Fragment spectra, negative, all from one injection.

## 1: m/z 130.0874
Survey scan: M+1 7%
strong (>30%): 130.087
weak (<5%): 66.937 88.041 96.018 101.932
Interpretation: Composition C6H12NO2-; not identified further. Estimated probability 0.97. It comes off at 14.1 min. Collision energy 40.
Fragment ions: m/z 88.041 C3H6NO2- loss of C3H6; m/z 130.087 C6H12NO2- precursor

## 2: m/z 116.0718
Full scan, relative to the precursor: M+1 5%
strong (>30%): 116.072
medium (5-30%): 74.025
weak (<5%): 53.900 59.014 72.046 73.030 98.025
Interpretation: Composition C5H10NO2-; not identified further. Likely class: Carboxylic acids and derivatives. Estimated probability 1.00. It comes off at 14.1 min. Collision energy 40.
Fragment ions: m/z 59.014 C2H3O2- loss of C3H7N; m/z 72.046 C3H6NO- loss of C2H4O; m/z 73.030 C3H5O2- loss of C2H5N; m/z 74.025 C2H4NO2- loss of C3H6; m/z 116.072 C5H10NO2- precursor

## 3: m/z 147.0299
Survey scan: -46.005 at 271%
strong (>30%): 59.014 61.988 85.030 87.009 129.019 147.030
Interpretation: Composition C5H7O5-; not identified further. Likely class: Fatty Acyls. Estimated probability 1.00. It comes off at 14.1 min. Collision energy 40.
Fragment ions: m/z 59.014 C2H3O2- loss of C3H4O3; m/z 85.030 C4H5O2- loss of CH2O3; m/z 87.009 C3H3O3- loss of C2H4O2; m/z 129.019 C5H5O4- loss of H2O; m/z 147.030 C5H7O5- precursor

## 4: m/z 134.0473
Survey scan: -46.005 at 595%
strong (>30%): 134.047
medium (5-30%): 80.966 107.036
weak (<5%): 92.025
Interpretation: Composition C5H4N5-; not identified further. Estimated probability 1.00. It comes off at 14.1 min. Collision energy 40.
Fragment ions: m/z 92.025 C4H2N3- loss of CH2N2; m/z 107.036 C4H3N4- loss of HCN; m/z 134.047 C5H4N5- precursor

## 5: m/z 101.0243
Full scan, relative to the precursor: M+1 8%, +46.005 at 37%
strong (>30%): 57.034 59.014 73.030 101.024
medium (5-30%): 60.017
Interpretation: Likely formula C4H6O3 ([M-H]-, ion C4H5O3-). Estimated probability 0.98. It comes off at 14.1 min. Collision energy 40.
Possible structures for C4H6O3 [M-H]- (probability): 2-Oxobutyric acid, CCC(=O)C(=O)O: 4%; 3-hydroxybut-2-enoic acid, CC(O)=CC(=O)O: 4%; Methylmalonic acid semialdehyde, CC(C=O)C(=O)O: 4%; none of these: 88%
Fragment ions: m/z 57.034 C3H5O- loss of CO2; m/z 59.014 C2H3O2- loss of C2H2O; m/z 73.030 C3H5O2- loss of CO; m/z 101.024 C4H5O3- precursor

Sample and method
Organism: Homo sapiens
MS platform: Thermo Q Exactive Plus Orbitrap
Material: tumor-infiltrating myeloid cells
Clinical group: glioblastoma
Sample metadata: treatment: Tumor; chromatography: HILIC; Water''s Xbridge amide (100 x 3mm, 3.5 um)
Project: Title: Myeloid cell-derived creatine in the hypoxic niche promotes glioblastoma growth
